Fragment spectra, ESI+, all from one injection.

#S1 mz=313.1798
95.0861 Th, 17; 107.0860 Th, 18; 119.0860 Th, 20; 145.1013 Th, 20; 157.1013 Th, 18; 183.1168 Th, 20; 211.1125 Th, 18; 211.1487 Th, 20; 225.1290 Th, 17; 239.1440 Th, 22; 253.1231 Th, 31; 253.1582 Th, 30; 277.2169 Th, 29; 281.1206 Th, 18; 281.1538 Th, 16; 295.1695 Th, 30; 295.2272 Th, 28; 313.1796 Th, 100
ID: Ion formula C20H25O3+; adduct and structure open. tR 9.9 min.
Peaks: 313.1796 C20H25O3+ precursor | 295.1695 C20H23O2+ loss of H2O | 281.1538 C19H21O2+ loss of CH4O | 253.1231 C17H17O2+ loss of C3H8O | 239.1440 C17H19O+ loss of C3H6O2 | 225.1290 C16H17O+ loss of C4H8O2 | 211.1487 C16H19+ loss of C4H6O3 | 211.1125 C15H15O+ loss of C5H10O2 | 183.1168 C14H15+ loss of C6H10O3 | 157.1013 C12H13+ loss of C8H12O3 | 145.1013 C11H13+ loss of C9H12O3 | 119.0860 C9H11+ loss of C11H14O3 | 107.0860 C8H11+ | 95.0861 C7H11+

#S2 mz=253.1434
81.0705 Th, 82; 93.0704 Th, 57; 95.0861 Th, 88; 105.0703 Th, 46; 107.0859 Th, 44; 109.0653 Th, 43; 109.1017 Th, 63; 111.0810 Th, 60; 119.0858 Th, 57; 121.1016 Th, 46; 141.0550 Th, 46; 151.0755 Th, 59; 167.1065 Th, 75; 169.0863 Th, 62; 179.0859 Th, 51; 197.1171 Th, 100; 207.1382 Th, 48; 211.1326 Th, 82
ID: Ion formula C14H21O4+; adduct and structure open. tR 9.9 min.
Peaks: 211.1326 C12H19O3+ loss of C2H2O | 207.1382 C13H19O2+ loss of CH2O2 | 197.1171 C11H17O3+ loss of C3H4O | 169.0863 C9H13O3+ loss of C5H8O | 167.1065 C10H15O2+ loss of C4H6O2 | 151.0755 C9H11O2+ loss of C5H10O2 | 141.0550 C7H9O3+ loss of C7H12O | 121.1016 C9H13+ loss of C5H8O4 | 119.0858 C9H11+ loss of C5H10O4 | 111.0810 C7H11O+ loss of C7H10O3 | 109.1017 C8H13+ loss of C6H8O4 | 109.0653 C7H9O+ loss of C7H12O3 | 107.0859 C8H11+ loss of C6H10O4 | 105.0703 C8H9+ loss of C6H12O4 | 95.0861 C7H11+ loss of C7H10O4 | 93.0704 C7H9+ loss of C7H12O4 | 81.0705 C6H9+ loss of C8H12O4

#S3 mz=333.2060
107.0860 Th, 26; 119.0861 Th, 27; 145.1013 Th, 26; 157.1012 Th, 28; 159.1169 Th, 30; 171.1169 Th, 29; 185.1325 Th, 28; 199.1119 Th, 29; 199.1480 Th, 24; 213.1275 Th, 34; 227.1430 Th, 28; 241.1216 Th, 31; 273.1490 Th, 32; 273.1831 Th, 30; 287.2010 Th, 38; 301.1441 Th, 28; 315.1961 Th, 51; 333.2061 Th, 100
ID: Ion formula C20H29O4+; adduct and structure open. tR 10.0 min.
Peaks: 333.2061 C20H29O4+ precursor | 315.1961 C20H27O3+ loss of H2O | 287.2010 C19H27O2+ loss of CH2O2 | 273.1490 C17H21O3+ loss of C3H8O | 227.1430 C16H19O+ loss of C4H10O3 | 213.1275 C15H17O+ loss of C5H12O3 | 199.1480 C15H19+ loss of C5H10O4 | 199.1119 C14H15O+ loss of C6H14O3 | 185.1325 C14H17+ loss of C6H12O4 | 171.1169 C13H15+ loss of C7H14O4 | 159.1169 C12H15+ loss of C8H14O4 | 157.1012 C12H13+ loss of C8H16O4 | 145.1013 C11H13+ loss of C9H16O4 | 119.0861 C9H11+ | 107.0860 C8H11+

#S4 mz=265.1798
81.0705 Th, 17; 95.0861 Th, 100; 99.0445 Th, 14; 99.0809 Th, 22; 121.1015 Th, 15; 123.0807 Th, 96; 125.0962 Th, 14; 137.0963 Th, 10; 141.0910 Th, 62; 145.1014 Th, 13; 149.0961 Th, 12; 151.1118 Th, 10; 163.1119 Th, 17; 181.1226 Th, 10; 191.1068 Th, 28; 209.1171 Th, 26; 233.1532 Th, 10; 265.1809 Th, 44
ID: Ion formula C16H25O3+; adduct and structure open. tR 10.0 min.
Peaks: 265.1809 C16H25O3+ precursor | 209.1171 C12H17O3+ loss of C4H8 | 191.1068 C12H15O2+ loss of C4H10O | 181.1226 C11H17O2+ loss of C5H8O | 163.1119 C11H15O+ loss of C5H10O2 | 151.1118 C10H15O+ loss of C6H10O2 | 149.0961 C10H13O+ loss of C6H12O2 | 145.1014 C11H13+ loss of C5H12O3 | 141.0910 C8H13O2+ loss of C8H12O | 137.0963 C9H13O+ loss of C7H12O2 | 125.0962 C8H13O+ loss of C8H12O2 | 123.0807 C8H11O+ loss of C8H14O2 | 121.1015 C9H13+ loss of C7H12O3 | 99.0809 C6H11O+ loss of C10H14O2 | 99.0445 C5H7O2+ loss of C11H18O | 95.0861 C7H11+ loss of C9H14O3 | 81.0705 C6H9+ loss of C10H16O3

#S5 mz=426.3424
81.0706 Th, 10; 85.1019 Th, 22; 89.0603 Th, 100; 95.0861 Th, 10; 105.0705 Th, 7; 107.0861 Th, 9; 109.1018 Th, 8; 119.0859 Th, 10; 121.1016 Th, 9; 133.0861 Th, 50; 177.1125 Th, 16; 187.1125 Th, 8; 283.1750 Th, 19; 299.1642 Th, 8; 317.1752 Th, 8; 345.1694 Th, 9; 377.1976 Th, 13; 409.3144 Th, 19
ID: Ion C21H48NO7+, likely [M+NH4]+ of C21H44O7; structure open. tR 10.0 min.
Peaks: 283.1750 C12H27O7+ loss of C9H21N | 187.1125 C13H15O+ | 177.1125 C8H17O4+ | 133.0861 C6H13O3+ | 121.1016 C9H13+ | 119.0859 C9H11+ | 109.1018 C8H13+ | 107.0861 C8H11+ | 105.0705 C8H9+ | 95.0861 C7H11+ | 89.0603 C4H9O2+ | 85.1019 C6H13+ | 81.0706 C6H9+
Possible structures for C21H44O7 [M+NH4]+ (probability): CCCCCCCCCOCCOCCOCCOCCOCCOCCO: 27% | other: 73%

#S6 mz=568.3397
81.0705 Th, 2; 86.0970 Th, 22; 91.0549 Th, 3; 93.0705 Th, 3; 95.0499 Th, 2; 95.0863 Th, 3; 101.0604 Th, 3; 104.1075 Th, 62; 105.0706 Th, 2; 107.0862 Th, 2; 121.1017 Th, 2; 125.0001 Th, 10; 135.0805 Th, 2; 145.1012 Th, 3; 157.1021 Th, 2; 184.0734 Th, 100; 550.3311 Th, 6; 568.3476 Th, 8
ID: lysophosphatidylcholine; LPC 22:6; C30H50NO7P; [M+H]+. Double-bond position and branching are not determined. tR 10.0 min.
Peaks: 568.3476 C30H51NO7P+ precursor | 550.3311 C30H49NO6P+ loss of H2O | 184.0734 C5H15NO4P+ | 125.0001 C2H6O4P+ | 104.1075 C5H14NO+ | 86.0970 C5H12N+

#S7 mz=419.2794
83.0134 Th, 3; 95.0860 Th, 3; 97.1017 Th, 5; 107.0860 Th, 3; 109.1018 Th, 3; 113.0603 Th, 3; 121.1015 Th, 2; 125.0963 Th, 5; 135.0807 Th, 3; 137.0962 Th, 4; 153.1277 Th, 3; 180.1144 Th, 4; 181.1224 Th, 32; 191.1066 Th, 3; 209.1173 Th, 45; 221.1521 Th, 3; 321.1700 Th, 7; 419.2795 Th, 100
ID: Ion formula C25H39O5+; adduct and structure open. tR 10.0 min.
Peaks: 419.2795 C25H39O5+ precursor | 321.1700 C18H25O5+ loss of C7H14 | 209.1173 C12H17O3+ | 191.1066 C12H15O2+ | 181.1224 C11H17O2+ | 153.1277 C10H17O+ | 137.0962 C9H13O+ | 135.0807 C9H11O+ | 125.0963 C8H13O+ | 121.1015 C9H13+ | 113.0603 C6H9O2+ | 109.1018 C8H13+ | 107.0860 C8H11+ | 97.1017 C7H13+ | 95.0860 C7H11+ | 83.0134 C4H3O2+

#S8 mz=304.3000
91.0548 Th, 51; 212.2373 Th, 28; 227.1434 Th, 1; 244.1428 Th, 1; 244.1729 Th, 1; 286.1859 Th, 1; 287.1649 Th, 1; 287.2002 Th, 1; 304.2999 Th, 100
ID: Ion formula C21H38N+; adduct and structure open. tR 10.0 min.
Peaks: 304.2999 C21H38N+ precursor | 212.2373 C14H30N+ loss of C7H8 | 91.0548 C7H7+

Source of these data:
Source given for the study: environmental samples
Mass spectrometer: Q Exactive
Preparation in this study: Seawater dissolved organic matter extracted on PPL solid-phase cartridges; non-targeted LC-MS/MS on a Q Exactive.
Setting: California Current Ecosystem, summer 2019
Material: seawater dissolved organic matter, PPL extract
Extract: PPL solid-phase extraction
Title: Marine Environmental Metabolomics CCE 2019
